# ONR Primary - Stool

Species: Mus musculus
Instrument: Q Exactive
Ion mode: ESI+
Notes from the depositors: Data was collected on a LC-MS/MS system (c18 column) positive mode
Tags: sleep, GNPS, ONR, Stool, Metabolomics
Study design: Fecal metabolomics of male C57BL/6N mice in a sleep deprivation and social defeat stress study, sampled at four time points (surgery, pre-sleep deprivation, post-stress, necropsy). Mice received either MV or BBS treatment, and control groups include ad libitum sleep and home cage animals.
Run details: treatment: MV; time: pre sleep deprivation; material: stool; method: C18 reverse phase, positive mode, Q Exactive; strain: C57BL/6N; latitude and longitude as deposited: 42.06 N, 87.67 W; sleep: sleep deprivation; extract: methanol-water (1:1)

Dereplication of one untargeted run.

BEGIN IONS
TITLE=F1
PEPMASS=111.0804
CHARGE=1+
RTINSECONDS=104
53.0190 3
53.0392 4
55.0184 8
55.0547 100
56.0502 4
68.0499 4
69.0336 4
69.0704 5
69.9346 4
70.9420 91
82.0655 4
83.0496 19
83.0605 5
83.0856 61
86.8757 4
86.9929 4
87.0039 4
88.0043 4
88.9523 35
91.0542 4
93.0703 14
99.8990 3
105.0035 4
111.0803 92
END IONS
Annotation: Ion formula C7H11O+; adduct and structure open.
Annotated peaks: 53.0392: C4H5+; 55.0184: C3H3O+; 55.0547: C4H7+; 69.0704: C5H9+; 83.0496: C5H7O+; 83.0856: C6H11+; 93.0703: C7H9+; 111.0803: precursor

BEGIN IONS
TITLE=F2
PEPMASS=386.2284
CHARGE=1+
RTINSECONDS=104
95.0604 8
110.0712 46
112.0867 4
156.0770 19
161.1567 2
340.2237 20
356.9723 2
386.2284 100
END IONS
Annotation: Best ion formula, uncertain: C18H32N3O6+.
Annotated peaks: 95.0604: C5H7N2+; 110.0712: C5H8N3+; 112.0867: C5H10N3+; 156.0770: C6H10N3O2+; 340.2237: C17H30N3O4+; 386.2284: precursor

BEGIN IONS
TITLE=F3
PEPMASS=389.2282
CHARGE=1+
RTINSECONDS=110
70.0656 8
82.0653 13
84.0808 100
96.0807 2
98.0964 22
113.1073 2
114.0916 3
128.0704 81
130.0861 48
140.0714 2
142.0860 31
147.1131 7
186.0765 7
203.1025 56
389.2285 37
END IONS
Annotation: Ion C18H33N2O7+, likely [M+H]+ of C18H32N2O7; structure open. Class: Carboxylic acids and derivatives.
Annotated peaks: 70.0656: C4H8N+; 82.0653: C5H8N+; 84.0808: C5H10N+; 98.0964: C6H12N+; 128.0704: C6H10NO2+; 130.0861: C6H12NO2+; 142.0860: C7H12NO2+; 147.1131: C6H15N2O2+; 186.0765: C8H12NO4+; 203.1025: C8H15N2O4+; 389.2285: precursor

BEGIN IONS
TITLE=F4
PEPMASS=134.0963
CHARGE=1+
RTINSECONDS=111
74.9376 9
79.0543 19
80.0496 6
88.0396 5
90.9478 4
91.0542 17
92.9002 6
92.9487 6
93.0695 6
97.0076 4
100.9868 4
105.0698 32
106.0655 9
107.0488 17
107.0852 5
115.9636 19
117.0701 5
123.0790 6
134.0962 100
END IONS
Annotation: Ion formula C9H12N+; adduct and structure open. Possibly formed in the source.
Annotated peaks: 79.0543: C6H7+; 80.0496: C5H6N+; 91.0542: C7H7+; 93.0695: C7H9+; 105.0698: C8H9+; 106.0655: C7H8N+; 107.0852: C8H11+; 117.0701: C9H9+; 134.0962: precursor

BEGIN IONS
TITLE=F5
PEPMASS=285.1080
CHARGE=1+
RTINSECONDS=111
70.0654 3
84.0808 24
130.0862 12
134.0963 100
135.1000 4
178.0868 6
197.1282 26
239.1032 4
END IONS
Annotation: Best formula C12H16N2O6 as [M+H]+; not identified further.
Annotated peaks: 84.0808: C5H10N+; 130.0862: C6H12NO2+; 134.0963: C9H12N+; 178.0868: C10H12NO2+; 197.1282: C10H17N2O2+

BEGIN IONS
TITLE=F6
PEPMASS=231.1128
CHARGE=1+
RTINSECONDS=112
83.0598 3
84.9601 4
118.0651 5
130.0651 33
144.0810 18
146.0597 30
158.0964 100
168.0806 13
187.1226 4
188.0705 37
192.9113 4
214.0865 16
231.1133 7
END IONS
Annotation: [M+H]+, C13H14N2O2, CC1NC(C(=O)O)Cc2c1[nH]c1ccccc21, Tetrahydroharman-3-carboxylic acid [level 2].
Annotated peaks: 118.0651: C8H8N+; 130.0651: C9H8N+ indolylmethyl (quinolinium); 144.0810: C10H10N+; 146.0597: C9H8NO+; 158.0964: C11H12N+; 168.0806: C12H10N+; 187.1226: C12H15N2+; 188.0705: C11H10NO2+; 214.0865: C13H12NO2+; 231.1133: precursor

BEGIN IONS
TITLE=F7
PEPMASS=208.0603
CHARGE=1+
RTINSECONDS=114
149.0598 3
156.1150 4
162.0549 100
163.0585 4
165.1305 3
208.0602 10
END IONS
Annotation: Ion C10H10NO4+, likely [M+H]+ of C10H9NO4; structure open.
Annotated peaks: 162.0549: C9H8NO2+; 208.0602: precursor

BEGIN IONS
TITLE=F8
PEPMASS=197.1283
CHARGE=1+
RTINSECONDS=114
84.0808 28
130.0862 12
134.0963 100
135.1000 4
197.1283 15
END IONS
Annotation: Ion formula C10H17N2O2+; adduct and structure open.
Annotated peaks: 84.0808: C5H10N+; 130.0862: C6H12NO2+; 134.0963: C9H12N+; 197.1283: precursor

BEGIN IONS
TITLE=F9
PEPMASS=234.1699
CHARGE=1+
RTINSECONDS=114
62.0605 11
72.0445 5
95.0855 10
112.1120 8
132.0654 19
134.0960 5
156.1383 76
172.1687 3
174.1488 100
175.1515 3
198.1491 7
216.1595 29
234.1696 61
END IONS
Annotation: Ion C11H24NO4+, likely [M+H]+ of C11H23NO4; structure open.
Possible structures for C11H23NO4 [M+H]+ (probability): CCCCCC(O)C(CC(=O)O)NCCO (in silico) (0.10); not listed (0.90)
Annotated peaks: 62.0605: C2H8NO+; 72.0445: C3H6NO+; 95.0855: C7H11+; 112.1120: C7H14N+; 132.0654: C5H10NO3+; 134.0960: C9H12N+; 156.1383: C9H18NO+; 174.1488: C9H20NO2+; 198.1491: C11H20NO2+; 216.1595: C11H22NO3+; 234.1696: precursor

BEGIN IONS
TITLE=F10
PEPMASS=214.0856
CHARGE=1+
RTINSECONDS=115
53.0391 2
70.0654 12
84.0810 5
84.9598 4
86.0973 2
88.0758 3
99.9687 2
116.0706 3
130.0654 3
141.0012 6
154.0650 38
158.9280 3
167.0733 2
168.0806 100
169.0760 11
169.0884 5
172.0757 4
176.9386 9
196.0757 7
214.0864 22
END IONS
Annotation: Ion formula C13H12NO2+; adduct and structure open.
Annotated peaks: 154.0650: C11H8N+; 168.0806: C12H10N+; 196.0757: C13H10NO+; 214.0864: precursor

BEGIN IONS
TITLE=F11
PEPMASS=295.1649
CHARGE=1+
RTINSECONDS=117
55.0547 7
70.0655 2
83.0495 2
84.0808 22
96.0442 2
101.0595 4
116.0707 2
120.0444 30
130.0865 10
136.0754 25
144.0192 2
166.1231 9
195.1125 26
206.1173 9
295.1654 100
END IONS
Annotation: Ion C15H23N2O4+, likely [M+H]+ of C15H22N2O4; structure open.
Possible structures for C15H22N2O4 [M+H]+ (probability): 2-(6-aminohexanoylamino)-3-(4-hydroxyphenyl)propanoic acid, NCCCCCC(=O)NC(Cc1ccc(O)cc1)C(=O)O (0.12); not listed (0.88)
Annotated peaks: 55.0547: C4H7+; 70.0655: C4H8N+; 83.0495: C5H7O+; 84.0808: C5H10N+; 96.0442: C5H6NO+; 101.0595: C5H9O2+; 116.0707: C5H10NO2+; 120.0444: C7H6NO+; 130.0865: C6H12NO2+; 136.0754: C8H10NO+; 166.1231: C10H16NO+; 195.1125: C10H15N2O2+; 206.1173: C12H16NO2+; 295.1654: precursor

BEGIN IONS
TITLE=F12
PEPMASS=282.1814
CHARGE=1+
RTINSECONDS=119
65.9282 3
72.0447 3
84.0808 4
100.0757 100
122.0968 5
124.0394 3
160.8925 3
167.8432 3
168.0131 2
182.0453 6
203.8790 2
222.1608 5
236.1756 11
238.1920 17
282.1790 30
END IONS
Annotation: Ion formula C14H24N3O3+; adduct and structure open.
Annotated peaks: 84.0808: C5H10N+; 100.0757: C5H10NO+; 122.0968: C8H12N+; 222.1608: C12H20N3O+; 236.1756: C13H22N3O+; 238.1920: C13H24N3O+; 282.1790: precursor

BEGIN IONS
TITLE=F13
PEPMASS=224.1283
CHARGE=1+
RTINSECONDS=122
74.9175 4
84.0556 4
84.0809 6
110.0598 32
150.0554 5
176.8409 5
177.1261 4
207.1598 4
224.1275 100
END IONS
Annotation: Ion formula C12H18NO3+; adduct and structure open.
Annotated peaks: 84.0809: C5H10N+; 110.0598: C6H8NO+; 150.0554: C8H8NO2+; 224.1275: precursor

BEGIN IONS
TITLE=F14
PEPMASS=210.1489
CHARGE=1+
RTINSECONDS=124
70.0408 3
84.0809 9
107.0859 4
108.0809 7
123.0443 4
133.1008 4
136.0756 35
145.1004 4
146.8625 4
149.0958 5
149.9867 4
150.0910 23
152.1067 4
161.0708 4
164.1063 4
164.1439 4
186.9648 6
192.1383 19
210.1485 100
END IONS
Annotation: Ion formula C12H20NO2+; adduct and structure open.
Annotated peaks: 84.0809: C5H10N+; 107.0859: C8H11+; 108.0809: C7H10N+; 123.0443: C7H7O2+; 133.1008: C10H13+; 136.0756: C8H10NO+; 145.1004: C11H13+; 149.0958: C10H13O+; 150.0910: C9H12NO+; 152.1067: C9H14NO+; 164.1063: C10H14NO+; 164.1439: C11H18N+; 192.1383: C12H18NO+; 210.1485: precursor

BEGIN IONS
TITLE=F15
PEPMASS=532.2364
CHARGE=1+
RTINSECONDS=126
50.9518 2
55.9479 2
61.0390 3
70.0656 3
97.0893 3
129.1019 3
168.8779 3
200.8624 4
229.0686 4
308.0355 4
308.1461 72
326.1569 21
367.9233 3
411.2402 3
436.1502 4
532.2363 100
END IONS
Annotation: Not annotated.

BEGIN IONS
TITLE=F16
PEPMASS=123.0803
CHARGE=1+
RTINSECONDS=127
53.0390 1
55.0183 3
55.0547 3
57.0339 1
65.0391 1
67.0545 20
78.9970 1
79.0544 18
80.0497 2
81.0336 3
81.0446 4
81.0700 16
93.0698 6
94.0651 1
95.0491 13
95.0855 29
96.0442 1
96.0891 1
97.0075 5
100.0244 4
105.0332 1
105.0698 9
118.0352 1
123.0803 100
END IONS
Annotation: Ion formula C8H11O+; adduct and structure open.
Annotated peaks: 55.0183: C3H3O+; 55.0547: C4H7+; 57.0339: C3H5O+; 67.0545: C5H7+; 79.0544: C6H7+; 81.0336: C5H5O+; 81.0700: C6H9+; 93.0698: C7H9+; 95.0491: C6H7O+; 95.0855: C7H11+; 105.0698: C8H9+; 123.0803: precursor

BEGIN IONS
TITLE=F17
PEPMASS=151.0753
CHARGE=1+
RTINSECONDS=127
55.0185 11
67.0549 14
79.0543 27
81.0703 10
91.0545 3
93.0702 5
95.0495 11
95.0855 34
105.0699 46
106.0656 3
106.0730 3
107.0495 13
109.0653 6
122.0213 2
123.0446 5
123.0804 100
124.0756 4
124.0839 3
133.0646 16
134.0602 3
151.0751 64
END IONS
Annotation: Ion formula C9H11O2+; adduct and structure open.
Possible structures for C9H12O3 [M+H-H2O]+ (probability): 4-(cyclopenten-1-yl)-4-oxobutanoic acid, O=C(O)CCC(=O)C1=CCCC1 (0.12); 3-(4-oxocyclohex-2-en-1-yl)propanoic acid, O=C(O)CCC1C=CC(=O)CC1 (0.08); not listed (0.80)
Annotated peaks: 55.0185: C3H3O+; 67.0549: C5H7+; 79.0543: C6H7+; 81.0703: C6H9+; 93.0702: C7H9+; 95.0495: C6H7O+; 95.0855: C7H11+; 105.0699: C8H9+; 107.0495: C7H7O+; 109.0653: C7H9O+; 123.0446: C7H7O2+; 123.0804: C8H11O+; 133.0646: C9H9O+; 151.0751: precursor

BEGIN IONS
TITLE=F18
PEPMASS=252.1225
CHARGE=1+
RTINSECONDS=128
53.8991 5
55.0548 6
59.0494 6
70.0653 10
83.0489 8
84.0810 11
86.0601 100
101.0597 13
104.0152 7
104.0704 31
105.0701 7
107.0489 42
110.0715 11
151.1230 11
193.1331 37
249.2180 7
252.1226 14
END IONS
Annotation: Ion C13H18NO4+, likely [M+H]+ of C13H17NO4; structure open.
Possible structures for C13H17NO4 [M+H]+ (probability): O=C(O)CCCNC(=O)CCc1ccc(O)cc1 (in silico) (0.21); not listed (0.79)
Annotated peaks: 55.0548: C4H7+; 59.0494: C3H7O+; 70.0653: C4H8N+; 83.0489: C5H7O+; 84.0810: C5H10N+; 86.0601: C4H8NO+; 101.0597: C5H9O2+; 104.0704: C4H10NO2+; 105.0701: C8H9+; 107.0489: C7H7O+; 252.1226: precursor

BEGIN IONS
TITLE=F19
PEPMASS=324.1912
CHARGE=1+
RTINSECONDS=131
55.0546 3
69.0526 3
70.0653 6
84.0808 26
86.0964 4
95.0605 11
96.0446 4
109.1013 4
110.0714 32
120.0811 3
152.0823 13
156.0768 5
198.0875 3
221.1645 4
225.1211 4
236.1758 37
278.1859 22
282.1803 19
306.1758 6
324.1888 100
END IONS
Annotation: No confident match or formula.

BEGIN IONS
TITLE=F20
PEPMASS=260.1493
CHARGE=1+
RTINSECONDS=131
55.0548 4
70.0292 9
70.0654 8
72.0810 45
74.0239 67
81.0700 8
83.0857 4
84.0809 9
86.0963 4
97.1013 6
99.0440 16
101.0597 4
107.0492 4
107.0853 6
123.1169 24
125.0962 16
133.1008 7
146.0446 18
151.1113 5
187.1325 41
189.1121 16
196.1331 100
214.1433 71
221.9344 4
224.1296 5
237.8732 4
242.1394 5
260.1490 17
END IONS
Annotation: Ion C12H22NO5+, likely [M+H]+ of C12H21NO5; structure open.
Annotated peaks: 70.0292: C3H4NO+; 70.0654: C4H8N+; 72.0810: C4H10N+; 74.0239: C2H4NO2+; 81.0700: C6H9+; 83.0857: C6H11+; 84.0809: C5H10N+; 86.0963: C5H12N+; 97.1013: C7H13+; 99.0440: C5H7O2+; 107.0853: C8H11+; 123.1169: C9H15+; 125.0962: C8H13O+; 133.1008: C10H13+; 146.0446: C5H8NO4+; 151.1113: C10H15O+; 187.1325: C10H19O3+; 189.1121: C9H17O4+; 196.1331: C11H18NO2+; 214.1433: C11H20NO3+; 242.1394: C12H20NO4+; 260.1490: precursor

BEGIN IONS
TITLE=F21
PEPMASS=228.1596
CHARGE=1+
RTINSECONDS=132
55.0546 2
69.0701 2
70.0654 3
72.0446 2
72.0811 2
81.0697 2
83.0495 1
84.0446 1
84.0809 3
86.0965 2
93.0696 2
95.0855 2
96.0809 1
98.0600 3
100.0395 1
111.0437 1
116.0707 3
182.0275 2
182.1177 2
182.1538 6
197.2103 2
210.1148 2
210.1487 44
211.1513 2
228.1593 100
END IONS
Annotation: Ion formula C12H22NO3+; adduct and structure open.
Annotated peaks: 55.0546: C4H7+; 70.0654: C4H8N+; 81.0697: C6H9+; 84.0809: C5H10N+; 86.0965: C5H12N+; 93.0696: C7H9+; 98.0600: C5H8NO+; 116.0707: C5H10NO2+; 182.1177: C10H16NO2+; 182.1538: C11H20NO+; 210.1487: C12H20NO2+; 228.1593: precursor

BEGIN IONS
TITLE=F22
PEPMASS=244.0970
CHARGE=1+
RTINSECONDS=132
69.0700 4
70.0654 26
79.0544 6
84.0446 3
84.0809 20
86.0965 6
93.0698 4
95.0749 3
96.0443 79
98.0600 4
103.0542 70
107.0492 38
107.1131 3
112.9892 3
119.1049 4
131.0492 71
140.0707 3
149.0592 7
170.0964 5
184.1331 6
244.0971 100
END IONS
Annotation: Ion formula C14H14NO3+; adduct and structure open.
Possible structures for C14H14NO3 [M]+ (probability): 2-(3-hydroxypyridin-1-ium-1-yl)-3-phenylpropanoate, O=C(O)C(Cc1ccccc1)[n+]1cccc(O)c1 (0.30); not listed (0.70)
Annotated peaks: 69.0700: C5H9+; 70.0654: C4H8N+; 79.0544: C6H7+; 93.0698: C7H9+; 96.0443: C5H6NO+; 98.0600: C5H8NO+; 103.0542: C8H7+; 107.0492: C7H7O+; 131.0492: C9H7O+; 140.0707: C7H10NO2+; 149.0592: C9H9O2+; 170.0964: C12H12N+; 244.0971: precursor
